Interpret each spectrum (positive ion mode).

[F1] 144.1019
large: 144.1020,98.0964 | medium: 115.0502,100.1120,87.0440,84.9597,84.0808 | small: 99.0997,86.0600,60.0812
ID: The ion is C7H14NO2+. Confidence 1.00. Retention 18 s.
Peaks: 144.1020 = precursor; 100.1120 = C6H14N+ (loss of CO2); 98.0964 = C6H12N+ (loss of CH2O2); 87.0440 = C4H7O2+ (loss of C3H7N); 86.0600 = C4H8NO+ (loss of C3H6O); 84.0808 = C5H10N+ (loss of C2H4O2); 60.0812 = C3H10N+ (loss of C4H4O2)

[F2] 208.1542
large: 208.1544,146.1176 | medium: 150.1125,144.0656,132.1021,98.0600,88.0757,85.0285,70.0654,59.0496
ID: The ion is C9H22NO4+. Confidence 0.99. Retention 18 s.
Peaks: 208.1544 = precursor; 150.1125 = C6H16NO3+ (loss of C3H6O); 146.1176 = C7H16NO2+ (loss of C2H6O2); 132.1021 = C6H14NO2+ (loss of C3H8O2); 98.0600 = C5H8NO+; 88.0757 = C4H10NO+; 85.0285 = C4H5O2+; 70.0654 = C4H8N+; 59.0496 = C3H7O+

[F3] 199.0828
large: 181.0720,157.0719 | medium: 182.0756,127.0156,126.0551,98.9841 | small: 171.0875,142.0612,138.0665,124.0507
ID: Likely formula C7H10N4O3 ([M+H]+, ion C7H11N4O3+). Class: Organonitrogen compounds. Confidence 0.99. Retention 19 s.
Peaks: 181.0720 = C7H9N4O2+ (loss of H2O); 157.0719 = C5H9N4O2+ (loss of C2H2O); 126.0551 = C6H8NO2+ (loss of CH3N3O); 124.0507 = C5H6N3O+ (loss of C2H5NO2)
Chance of each structure for C7H10N4O3 [M+H]+: 5-Acetylamino-6-amino-3-methyluracil, CC(=O)Nc1c(N)[nH]c(=O)n(C)c1=O, p=0.30; 6-amino-5[N-methylformylamino]-1-methyluracil, CC(=O)Nc1c(O)nc(=O)n(C)c1N, p=0.05; Cn1c(=O)[nH]c(N)c(NCC=O)c1=O, p=0.05; 6-Amino-5-formamido-1,3-dimethyluracil, Cn1c(N)c(NC=O)c(=O)n(C)c1=O, p=0.03; something else, p=0.57

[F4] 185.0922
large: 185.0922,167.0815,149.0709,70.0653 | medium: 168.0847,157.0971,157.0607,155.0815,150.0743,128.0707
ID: Likely formula C8H12N2O3 ([M+H]+, ion C8H13N2O3+). Confidence 0.71. Retention 21 s.
Peaks: 185.0922 = precursor; 167.0815 = C8H11N2O2+ (loss of H2O); 157.0971 = C7H13N2O2+ (loss of CO); 157.0607 = C6H9N2O3+ (loss of C2H4); 155.0815 = C7H11N2O2+ (loss of CH2O); 149.0709 = C8H9N2O+ (loss of 2 H2O); 128.0707 = C6H10NO2+ (loss of C2H3NO); 70.0653 = C4H8N+
Chance of each structure for C8H12N2O3 [M+H]+: O=C1NC(CO)C(=O)N2CCCC12, p=0.32; 3-[3-(hydroxymethyl)pyrazin-2-yl]propane-1,2-diol, OCc1nccnc1CC(O)CO, p=0.03; something else, p=0.65

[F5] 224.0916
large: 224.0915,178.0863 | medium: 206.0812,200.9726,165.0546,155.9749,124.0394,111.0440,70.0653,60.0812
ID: The ion is C11H14NO4+. Confidence 1.00. Retention 22 s.
Peaks: 224.0915 = precursor; 206.0812 = C11H12NO3+ (loss of H2O); 178.0863 = C10H12NO2+ (loss of CH2O2); 165.0546 = C9H9O3+ (loss of C2H5NO); 124.0394 = C6H6NO2+; 111.0440 = C6H7O2+; 70.0653 = C4H8N+; 60.0812 = C3H10N+

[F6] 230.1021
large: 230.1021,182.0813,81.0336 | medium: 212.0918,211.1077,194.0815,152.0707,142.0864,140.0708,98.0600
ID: The ion is C10H16NO5+. Confidence 0.93. Retention 22 s.
Peaks: 230.1021 = precursor; 212.0918 = C10H14NO4+ (loss of H2O); 194.0815 = C10H12NO3+ (loss of 2 H2O); 182.0813 = C9H12NO3+ (loss of CH4O2); 152.0707 = C8H10NO2+ (loss of C2H6O3); 142.0864 = C7H12NO2+ (loss of C3H4O3); 140.0708 = C7H10NO2+ (loss of C3H6O3); 98.0600 = C5H8NO+; 81.0336 = C5H5O+

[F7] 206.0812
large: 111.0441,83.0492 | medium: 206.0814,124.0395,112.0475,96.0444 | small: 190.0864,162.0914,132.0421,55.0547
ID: The ion is C11H12NO3+. Confidence 0.97. Retention 23 s.
Peaks: 206.0814 = precursor; 124.0395 = C6H6NO2+ (loss of C5H6O); 111.0441 = C6H7O2+ (loss of C5H5NO); 96.0444 = C5H6NO+; 83.0492 = C5H7O+

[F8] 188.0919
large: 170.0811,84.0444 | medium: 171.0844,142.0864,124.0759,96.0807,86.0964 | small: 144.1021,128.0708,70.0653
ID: The ion is C8H14NO4+. Confidence 0.98. Retention 24 s.
Peaks: 170.0811 = C8H12NO3+ (loss of H2O); 142.0864 = C7H12NO2+ (loss of CH2O2); 128.0708 = C6H10NO2+ (loss of C2H4O2); 124.0759 = C7H10NO+ (loss of CH2O2 + H2O); 96.0807 = C6H10N+ (loss of C2H4O4); 86.0964 = C5H12N+; 84.0444 = C4H6NO+

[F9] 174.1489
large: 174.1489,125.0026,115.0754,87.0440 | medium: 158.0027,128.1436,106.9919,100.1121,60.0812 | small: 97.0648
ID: The ion is C9H20NO2+. Confidence 1.00. Retention 26 s.
Peaks: 174.1489 = precursor; 128.1436 = C8H18N+ (loss of CH2O2); 115.0754 = C6H11O2+ (loss of C3H9N); 100.1121 = C6H14N+ (loss of C3H6O2); 97.0648 = C6H9O+ (loss of C3H11NO); 87.0440 = C4H7O2+ (loss of C5H13N); 60.0812 = C3H10N+
Chance of each structure for C9H20NO2 [M]+: Butyrylcholine, CCCC(=O)OCC[N+](C)(C)C, p=0.08; [(2R)-2-hydroxy-4-oxohexyl]-trimethylazanium, CCC(=O)CC(O)C[N+](C)(C)C, p=0.04; something else, p=0.88

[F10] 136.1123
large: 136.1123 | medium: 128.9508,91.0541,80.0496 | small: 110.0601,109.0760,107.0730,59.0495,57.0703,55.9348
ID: The ion is C9H14N+. Confidence 0.97. Retention 28 s.
Peaks: 136.1123 = precursor; 107.0730 = C7H9N+•; 91.0541 = C7H7+ (loss of C2H7N); 80.0496 = C5H6N+ (loss of C4H8); 57.0703 = C4H9+ (loss of C5H5N)

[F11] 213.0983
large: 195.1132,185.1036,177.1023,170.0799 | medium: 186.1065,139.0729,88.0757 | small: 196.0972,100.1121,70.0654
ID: Likely formula C8H12N4O3 ([M+H]+, ion C8H13N4O3+). Confidence 0.93. Retention 30 s.
Peaks: 185.1036 = C7H13N4O2+ (loss of CO); 170.0799 = C6H10N4O2+•; 88.0757 = C4H10NO+; 70.0654 = C4H8N+
Chance of each structure for C8H12N4O3 [M+H]+: CN(C=O)c1c(N)n(C)c(=O)n(C)c1=O, p=0.42; COc1nc(N)nc(OC)c1N(C)C=O (in silico), p=0.03; something else, p=0.55

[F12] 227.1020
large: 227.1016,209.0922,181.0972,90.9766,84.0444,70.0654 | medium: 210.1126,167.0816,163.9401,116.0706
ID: Likely formula C10H14N2O4 ([M+H]+, ion C10H15N2O4+). Confidence 0.94. Retention 31 s.
Peaks: 227.1016 = precursor; 209.0922 = C10H13N2O3+ (loss of H2O); 181.0972 = C9H13N2O2+ (loss of CH2O2); 167.0816 = C8H11N2O2+ (loss of C2H4O2); 116.0706 = C5H10NO2+; 84.0444 = C4H6NO+; 70.0654 = C4H8N+
Chance of each structure for C10H14N2O4 [M+H]+: Cyclo(Pro-Glu), O=C(O)CCC1NC(=O)C2CCCN2C1=O, p=0.18; something else, p=0.82

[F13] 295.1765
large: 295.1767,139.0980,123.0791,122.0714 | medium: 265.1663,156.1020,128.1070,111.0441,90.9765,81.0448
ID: The ion is C14H23N4O3+. Confidence 0.94. Retention 32 s.
Peaks: 295.1767 = precursor; 265.1663 = C13H21N4O2+ (loss of CH2O); 156.1020 = C8H14NO2+; 139.0980 = C6H11N4+; 128.1070 = C7H14NO+; 123.0791 = C6H9N3+•; 122.0714 = C6H8N3+; 111.0441 = C6H7O2+; 81.0448 = C4H5N2+

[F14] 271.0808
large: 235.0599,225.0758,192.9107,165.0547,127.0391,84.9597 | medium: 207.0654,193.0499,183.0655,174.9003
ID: The ion is C12H15O7+. Confidence 0.98. Retention 37 s.
Peaks: 235.0599 = C12H11O5+ (loss of 2 H2O); 225.0758 = C11H13O5+ (loss of CH2O2); 207.0654 = C11H11O4+ (loss of CH2O2 + H2O); 193.0499 = C10H9O4+ (loss of C2H6O3); 183.0655 = C9H11O4+ (loss of C3H4O3); 165.0547 = C9H9O3+; 127.0391 = C6H7O3+

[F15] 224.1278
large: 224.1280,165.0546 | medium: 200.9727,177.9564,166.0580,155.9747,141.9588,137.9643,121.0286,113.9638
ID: The ion is C12H18NO3+. Confidence 0.92. Retention 38 s.
Peaks: 224.1280 = precursor; 165.0546 = C9H9O3+ (loss of C3H9N); 121.0286 = C7H5O2+

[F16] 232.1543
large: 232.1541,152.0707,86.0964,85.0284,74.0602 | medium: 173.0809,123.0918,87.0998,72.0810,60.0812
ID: [M+H]+ of CAR 4:0, C11H21NO4 (rule-based lipid annotation). Retention 39 s.
Peaks: 232.1541 = precursor; 173.0809 = C8H13O4+ (loss of C3H9N); 152.0707 = C8H10NO2+ (loss of C3H12O2); 86.0964 = C5H12N+; 85.0284 = C4H5O2+; 74.0602 = C3H8NO+; 72.0810 = C4H10N+; 60.0812 = C3H10N+

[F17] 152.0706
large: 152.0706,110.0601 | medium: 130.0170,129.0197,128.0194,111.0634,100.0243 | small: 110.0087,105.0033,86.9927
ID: [M+H]+ of C8H9NO2: Acetaminophen, CC(=O)Nc1ccc(O)cc1. Class: Phenols. Confidence 0.94. Retention 47 s.
Peaks: 152.0706 = precursor; 110.0601 = C6H8NO+ (loss of C2H2O)
Chance of each structure for C8H9NO2 [M+H]+: Acetaminophen, CC(=O)Nc1ccc(O)cc1, p=0.94; something else, p=0.06

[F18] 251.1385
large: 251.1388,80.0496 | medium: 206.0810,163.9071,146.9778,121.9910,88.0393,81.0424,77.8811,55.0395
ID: The ion is C13H19N2O3+. Confidence 0.97. Retention 47 s.
Peaks: 251.1388 = precursor; 206.0810 = C11H12NO3+ (loss of C2H7N); 88.0393 = C3H6NO2+; 80.0496 = C5H6N+
Chance of each structure for C13H19N2O3 [M]+: Rimazolium, CCOC(=O)c1c[n+](C)c2n(c1=O)C(C)CCC2, p=0.30; something else, p=0.70

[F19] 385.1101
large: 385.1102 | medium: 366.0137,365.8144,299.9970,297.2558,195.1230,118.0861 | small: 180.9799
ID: Unknown. Retention 53 s.

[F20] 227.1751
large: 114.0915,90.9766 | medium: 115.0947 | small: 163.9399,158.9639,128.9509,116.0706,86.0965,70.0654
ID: The ion is C12H23N2O2+. Confidence 0.98. Retention 64 s.
Peaks: 114.0915 = C6H12NO+

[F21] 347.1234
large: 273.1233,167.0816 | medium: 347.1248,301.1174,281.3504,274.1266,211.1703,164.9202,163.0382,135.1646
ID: Likely formula C17H18N2O6 ([M+H]+, ion C17H19N2O6+). Confidence 0.93. Retention 66 s.
Peaks: 347.1248 = precursor; 301.1174 = C16H17N2O4+ (loss of CH2O2); 273.1233 = C15H17N2O3+ (loss of C2H2O3); 167.0816 = C8H11N2O2+; 163.0382 = C9H7O3+

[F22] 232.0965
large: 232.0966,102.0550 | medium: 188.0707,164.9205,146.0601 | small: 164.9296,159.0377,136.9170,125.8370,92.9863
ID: The ion is C13H14NO3+. Confidence 0.93. Retention 92 s.
Peaks: 232.0966 = precursor; 188.0707 = C11H10NO2+ (loss of C2H4O); 146.0601 = C9H8NO+ (loss of C4H6O2); 102.0550 = C4H8NO2+

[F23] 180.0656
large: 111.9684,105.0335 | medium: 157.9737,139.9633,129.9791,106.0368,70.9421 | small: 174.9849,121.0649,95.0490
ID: The ion is C9H10NO3+. Confidence 1.00. Retention 113 s.
Peaks: 105.0335 = C7H5O+ (loss of C2H5NO2)

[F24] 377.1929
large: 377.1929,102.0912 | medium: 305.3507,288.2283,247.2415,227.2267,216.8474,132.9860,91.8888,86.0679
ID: No confident match or formula. Retention 117 s.

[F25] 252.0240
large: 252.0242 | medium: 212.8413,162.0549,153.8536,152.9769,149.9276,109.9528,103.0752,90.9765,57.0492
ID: No annotation. Retention 117 s.

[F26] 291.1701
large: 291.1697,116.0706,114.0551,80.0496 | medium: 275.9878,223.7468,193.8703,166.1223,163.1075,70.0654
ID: Likely formula C16H22N2O3 ([M+H]+, ion C16H23N2O3+). Confidence 0.86. Retention 128 s.
Peaks: 291.1697 = precursor; 166.1223 = C10H16NO+; 163.1075 = C6H15N2O3+; 116.0706 = C5H10NO2+; 114.0551 = C5H8NO2+; 80.0496 = C5H6N+; 70.0654 = C4H8N+

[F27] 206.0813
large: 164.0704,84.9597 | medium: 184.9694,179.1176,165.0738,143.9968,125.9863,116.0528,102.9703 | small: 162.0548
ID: The ion is C11H12NO3+. This ion alone may not settle the call. Confidence 0.94. Retention 141 s.
Peaks: 164.0704 = C9H10NO2+ (loss of C2H2O); 162.0548 = C9H8NO2+ (loss of C2H4O)

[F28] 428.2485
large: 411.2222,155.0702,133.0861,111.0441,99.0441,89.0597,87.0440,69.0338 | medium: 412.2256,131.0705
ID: Likely formula C18H34O10 ([M+NH4]+, ion C18H38NO10+). Confidence 0.97. Retention 142 s.
Peaks: 411.2222 = C18H35O10+ (loss of NH3); 155.0702 = C8H11O3+; 133.0861 = C6H13O3+; 131.0705 = C6H11O3+; 111.0441 = C6H7O2+; 99.0441 = C5H7O2+; 89.0597 = C4H9O2+; 87.0440 = C4H7O2+; 69.0338 = C4H5O+

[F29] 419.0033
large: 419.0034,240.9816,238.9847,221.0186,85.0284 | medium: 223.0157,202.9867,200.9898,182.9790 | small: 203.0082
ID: Level 3: C12H19Cl3O8 | [M+Na]+ | Sucralose or isomer | OCC1OC(OC2(CCl)OC(CCl)C(O)C2O)C(O)C(O)C1Cl. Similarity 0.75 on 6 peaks. Retention 144 s.
Peaks: 419.0034 = precursor; 238.9847 = C6H10Cl2NaO4+; 221.0186 = C6H11ClNaO5+; 203.0082 = C6H9ClNaO4+; 85.0284 = C4H5O2+

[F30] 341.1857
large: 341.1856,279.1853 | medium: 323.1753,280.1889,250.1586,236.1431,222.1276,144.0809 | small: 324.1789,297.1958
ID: Likely formula C20H24N2O3 ([M+H]+, ion C20H25N2O3+). Class: Eburnan-type alkaloids. Confidence 0.96. Retention 152 s.
Peaks: 341.1856 = precursor; 323.1753 = C20H23N2O2+ (loss of H2O); 297.1958 = C19H25N2O+ (loss of CO2); 279.1853 = C19H23N2+ (loss of CH2O3); 250.1586 = C18H20N+ (loss of C2H5NO3); 236.1431 = C17H18N+; 222.1276 = C16H16N+; 144.0809 = C10H10N+
Chance of each structure for C20H24N2O3 [M+H]+: CCC12CCCN3CCc4c(n(c5ccccc45)C(O)(C(=O)O)C1)C32, p=0.39; something else, p=0.61

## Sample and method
Organism: Homo sapiens
Mass spectrometer: Q Exactive
Material: stool
Method: positive mode, Q Exactive
Clinical group: schizophrenia
Project: Schizophrenia and aging study
Keywords: Metabolomics, Stool, LC/MS
MassIVE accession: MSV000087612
